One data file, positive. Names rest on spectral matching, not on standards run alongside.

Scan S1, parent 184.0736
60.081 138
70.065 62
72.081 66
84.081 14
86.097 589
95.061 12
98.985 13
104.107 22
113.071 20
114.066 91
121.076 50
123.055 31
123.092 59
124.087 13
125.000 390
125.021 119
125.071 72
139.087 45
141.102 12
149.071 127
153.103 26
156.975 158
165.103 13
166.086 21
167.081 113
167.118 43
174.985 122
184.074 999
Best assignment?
Assigned ions: 125.000 C2H6O4P+, 86.097 C5H12N+. Ion formula C5H15NO4P+; adduct and structure open. Likely class: Organic phosphoric acids and derivatives. (p = 0.99). Eluted at 14 s.

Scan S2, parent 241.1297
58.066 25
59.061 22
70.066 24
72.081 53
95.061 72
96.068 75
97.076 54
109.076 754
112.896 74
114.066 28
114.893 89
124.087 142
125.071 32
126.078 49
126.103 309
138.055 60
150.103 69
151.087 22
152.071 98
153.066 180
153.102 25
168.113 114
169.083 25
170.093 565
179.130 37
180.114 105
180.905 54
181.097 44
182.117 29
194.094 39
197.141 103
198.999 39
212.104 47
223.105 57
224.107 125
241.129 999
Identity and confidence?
Peaks explained: 170.093 C7H12N3O2+, 168.113 C8H14N3O+, 153.066 C7H9N2O2+, 126.103 C6H12N3+, 124.087 C6H10N3+, 109.076 C6H9N2+. C10H16N4O3, seen as [M+H]+. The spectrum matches Anserine, Cn1cncc1CC(N=C(O)CCN)C(=O)O (MSI level 2). No standard was run, so an isomer is possible. Compound class: Organic acids and derivatives > Peptidomimetics. Eluted at 15 s.

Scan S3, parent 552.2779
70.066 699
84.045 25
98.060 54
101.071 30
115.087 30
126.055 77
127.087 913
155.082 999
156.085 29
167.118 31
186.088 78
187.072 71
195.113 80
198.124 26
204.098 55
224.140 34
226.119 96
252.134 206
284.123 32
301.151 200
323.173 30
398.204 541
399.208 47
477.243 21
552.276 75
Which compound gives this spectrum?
Main product ions: 155.082 C7H11N2O2+, 127.087 C6H11N2O+, 70.066 C4H8N+. Ion C24H38N7O8+, likely [M+H]+ of C24H37N7O8; structure open. Likely class: Polypeptides. (p = 0.97). Eluted at 23 s.
Possible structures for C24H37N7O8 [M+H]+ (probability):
  NCC(=O)N1CCCC1C(=O)N1CCCC1C(=O)N1CCCC1C(=O)NC(CCC(N)=O)C(=O)NCC(=O)O (in silico), p=22%
  other, p=78%

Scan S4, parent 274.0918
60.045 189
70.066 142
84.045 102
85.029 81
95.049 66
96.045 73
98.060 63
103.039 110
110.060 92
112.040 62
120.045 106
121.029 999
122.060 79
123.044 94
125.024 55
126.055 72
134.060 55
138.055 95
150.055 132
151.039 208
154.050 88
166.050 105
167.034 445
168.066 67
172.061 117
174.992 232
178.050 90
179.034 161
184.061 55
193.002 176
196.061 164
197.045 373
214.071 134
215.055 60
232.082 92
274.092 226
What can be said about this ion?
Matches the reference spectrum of N-acetylneuraminate. Formula C11H19NO9, ion [M+H-2H2O]+, structure CC(O)=NC1C(O)CC(O)(C(=O)O)OC1C(O)C(O)CO. Eluted at 23 s.

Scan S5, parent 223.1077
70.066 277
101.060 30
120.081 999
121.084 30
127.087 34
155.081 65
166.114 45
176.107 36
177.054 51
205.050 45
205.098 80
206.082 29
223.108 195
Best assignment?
Fragment formulas: 205.098 C11H13N2O2+, 120.081 C8H10N+, 70.066 C4H8N+. Ion C11H15N2O3+, likely [M+H]+ of C11H14N2O3; structure open. Likely class: Carboxylic acids and derivatives. (p = 0.95). Eluted at 36 s.

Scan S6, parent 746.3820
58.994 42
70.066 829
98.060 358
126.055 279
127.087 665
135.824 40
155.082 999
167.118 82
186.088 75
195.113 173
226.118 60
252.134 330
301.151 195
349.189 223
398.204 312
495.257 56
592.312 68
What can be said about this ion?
Fragment formulas: 155.082 C7H11N2O2+, 127.087 C6H11N2O+, 98.060 C5H8NO+, 70.066 C4H8N+. Ion C34H52N9O10+, likely [M+H]+ of C34H51N9O10; structure open. (p = 0.95). Eluted at 42 s.

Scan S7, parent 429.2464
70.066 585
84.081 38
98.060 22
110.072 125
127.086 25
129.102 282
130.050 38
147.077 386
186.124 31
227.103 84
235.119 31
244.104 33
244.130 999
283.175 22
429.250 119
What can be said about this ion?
Fragments: 244.130 C10H18N3O4+, 147.077 C5H11N2O3+, 129.102 C6H13N2O+, 70.066 C4H8N+. Ion C18H33N6O6+, likely [M+H]+ of C18H32N6O6; structure open. Likely class: Polypeptides. (p = 1.00). Eluted at 46 s.
Possible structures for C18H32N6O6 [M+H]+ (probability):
  NCCCCC(NC(=O)CN)C(=O)N1CCCC1C(=O)NC(CCC(N)=O)C(=O)O (in silico), p=20%
  other, p=80%

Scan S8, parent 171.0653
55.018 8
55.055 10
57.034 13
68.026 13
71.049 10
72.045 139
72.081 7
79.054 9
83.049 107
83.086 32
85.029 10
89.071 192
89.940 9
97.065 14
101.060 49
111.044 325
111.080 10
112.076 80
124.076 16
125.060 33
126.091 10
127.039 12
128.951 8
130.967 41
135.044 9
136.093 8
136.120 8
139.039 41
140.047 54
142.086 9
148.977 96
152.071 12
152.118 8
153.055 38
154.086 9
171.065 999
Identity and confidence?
Main product ions: 111.044 C6H7O2+, 83.049 C5H7O+. Ion C8H11O4+, likely [M+H]+ of C8H10O4; structure open. (p = 0.90). Eluted at 62 s.
Possible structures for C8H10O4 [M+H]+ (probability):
  COc1cc(O)cc(OC)c1O, p=6%
  2,5-dimethoxybenzene-1,3-diol, COc1cc(O)c(OC)c(O)c1, p=4%
  3,5-dimethoxybenzene-1,2-diol, COc1cc(O)c(O)c(OC)c1, p=4%
  other, p=86%

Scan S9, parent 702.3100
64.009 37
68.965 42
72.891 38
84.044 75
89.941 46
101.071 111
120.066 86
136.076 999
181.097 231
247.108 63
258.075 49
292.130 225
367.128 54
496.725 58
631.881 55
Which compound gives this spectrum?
Peaks explained: 181.097 C9H13N2O2+, 136.076 C8H10NO+, 101.071 C4H9N2O+. Ion C32H44N7O11+, likely [M+H]+ of C32H43N7O11; structure open. Likely class: Polypeptides. (p = 0.95). Eluted at 64 s.
Possible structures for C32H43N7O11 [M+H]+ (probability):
  CC(O)C(NC(=O)C(Cc1ccc(O)cc1)NC(=O)C(CCC(N)=O)NC(=O)C(CCC(N)=O)NC(=O)C(N)Cc1ccc(O)cc1)C(=O)O (in silico), p=22%
  other, p=78%

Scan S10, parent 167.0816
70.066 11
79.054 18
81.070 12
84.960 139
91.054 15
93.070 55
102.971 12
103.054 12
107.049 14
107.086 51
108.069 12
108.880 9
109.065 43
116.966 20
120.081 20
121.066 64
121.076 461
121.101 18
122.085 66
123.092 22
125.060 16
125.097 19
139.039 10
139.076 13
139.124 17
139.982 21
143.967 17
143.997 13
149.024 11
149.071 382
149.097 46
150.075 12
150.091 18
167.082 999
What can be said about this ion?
Ion C8H11N2O2+, likely [M+H]+ of C8H10N2O2; structure open. (p = 0.93). Eluted at 78 s.

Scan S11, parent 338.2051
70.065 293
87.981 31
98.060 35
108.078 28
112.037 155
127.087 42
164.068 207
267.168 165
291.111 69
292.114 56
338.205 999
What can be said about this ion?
Fragment formulas: 267.168 C12H24N2NaO3+, 112.037 C3H7NNaO2+, 70.065 C4H8N+. Ion C15H29N3NaO4+, likely [M+Na]+ of C15H29N3O4; structure open. (p = 0.96). Eluted at 113 s.

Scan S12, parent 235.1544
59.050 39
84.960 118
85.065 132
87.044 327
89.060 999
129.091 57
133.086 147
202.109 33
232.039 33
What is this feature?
Fragments: 89.060 C4H9O2+, 87.044 C4H7O2+. Ion C11H23O5+, likely [M+H]+ of C11H22O5; structure open. (p = 0.98). Eluted at 114 s.
Possible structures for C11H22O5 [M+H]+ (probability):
  2-[2-[2-(2-prop-2-enoxyethoxy)ethoxy]ethoxy]ethanol, C=CCOCCOCCOCCOCCO, p=38%
  2-[2-[2-(2-prop-1-en-2-yloxyethoxy)ethoxy]ethoxy]ethanol, C=C(C)OCCOCCOCCOCCO, p=12%
  other, p=50%

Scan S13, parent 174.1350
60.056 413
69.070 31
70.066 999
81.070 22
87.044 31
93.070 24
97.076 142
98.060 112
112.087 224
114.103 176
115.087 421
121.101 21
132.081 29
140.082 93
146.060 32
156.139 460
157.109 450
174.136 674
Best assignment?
Assigned ions: 157.109 C6H13N4O+, 115.087 C5H11N2O+, 114.103 C5H12N3+, 112.087 C5H10N3+, 97.076 C5H9N2+, 70.066 C4H8N+. Ion C6H16N5O+, likely [M+H]+ of C6H15N5O; structure open. (p = 0.96). Eluted at 115 s.
Possible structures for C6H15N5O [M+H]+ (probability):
  2-amino-5-carbamimidamidopentanimidic acid, N=C(N)NCCCC(N)C(N)=O, p=44%
  other, p=56%

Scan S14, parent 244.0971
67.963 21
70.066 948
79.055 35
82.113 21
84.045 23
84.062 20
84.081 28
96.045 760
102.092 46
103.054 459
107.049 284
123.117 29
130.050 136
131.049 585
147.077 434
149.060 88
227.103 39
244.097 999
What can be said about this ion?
Peaks explained: 131.049 C9H7O+, 130.050 C5H8NO3+, 107.049 C7H7O+, 103.054 C8H7+, 96.045 C5H6NO+, 70.066 C4H8N+. Best ion formula, uncertain: C14H14NO3+. (p = 0.84). Eluted at 133 s.
Possible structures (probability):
  2-(3-hydroxypyridin-1-ium-1-yl)-3-phenylpropanoate, O=C(O)C(Cc1ccccc1)[n+]1cccc(O)c1 as [M]+, p=30%
  3-phenyl-2-pyridin-2-yloxypropanoic acid, O=C(O)C(Cc1ccccc1)Oc1ccccn1 as [M+H]+, p=4%
  other, p=66%

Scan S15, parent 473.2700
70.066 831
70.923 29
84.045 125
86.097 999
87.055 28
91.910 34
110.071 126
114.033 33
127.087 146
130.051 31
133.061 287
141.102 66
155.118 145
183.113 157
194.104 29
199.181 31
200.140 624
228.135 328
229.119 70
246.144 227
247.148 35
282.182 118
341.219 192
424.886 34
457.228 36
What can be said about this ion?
Fragment formulas: 86.097 C5H12N+, 70.066 C4H8N+. Ion C20H37N6O7+, likely [M+H]+ of C20H36N6O7; structure open. Likely class: Polypeptides. (p = 0.99). Eluted at 143 s.

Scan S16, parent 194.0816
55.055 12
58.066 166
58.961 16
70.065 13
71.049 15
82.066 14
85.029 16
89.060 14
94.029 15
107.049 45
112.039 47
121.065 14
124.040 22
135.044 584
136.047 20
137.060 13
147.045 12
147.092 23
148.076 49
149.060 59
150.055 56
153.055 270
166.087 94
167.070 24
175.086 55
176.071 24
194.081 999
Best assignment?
Fragment formulas: 166.087 C9H12NO2+, 153.055 C8H9O3+, 135.044 C8H7O2+, 58.066 C3H8N+. Ion formula C10H12NO3+; adduct and structure open. (p = 0.95). Eluted at 144 s.

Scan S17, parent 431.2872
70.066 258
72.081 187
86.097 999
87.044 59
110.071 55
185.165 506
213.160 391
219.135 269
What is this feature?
Main product ions: 185.165 C10H21N2O+, 86.097 C5H12N+. Ion C20H39N4O6+, likely [M+H]+ of C20H38N4O6; structure open. (p = 0.99). Eluted at 153 s.

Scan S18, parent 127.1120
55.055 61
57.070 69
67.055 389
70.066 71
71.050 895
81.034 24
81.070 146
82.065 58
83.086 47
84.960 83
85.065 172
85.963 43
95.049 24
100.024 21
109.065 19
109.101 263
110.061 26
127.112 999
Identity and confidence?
Fragment formulas: 109.101 C8H13+, 85.065 C5H9O+, 81.070 C6H9+, 71.050 C4H7O+, 67.055 C5H7+, 57.070 C4H9+. Ion C8H15O+, likely [M+H]+ of C8H14O; structure open. (p = 0.87). Eluted at 155 s.

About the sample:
Sample origin: Homo sapiens
MS platform: Q Exactive
Study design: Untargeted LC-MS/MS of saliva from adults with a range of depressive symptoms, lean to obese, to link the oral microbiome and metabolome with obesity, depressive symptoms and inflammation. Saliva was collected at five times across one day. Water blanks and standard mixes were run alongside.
Material: saliva
Extract: 80% methanol
Time: 19:00 h
Project: SEED - Saliva Dataset
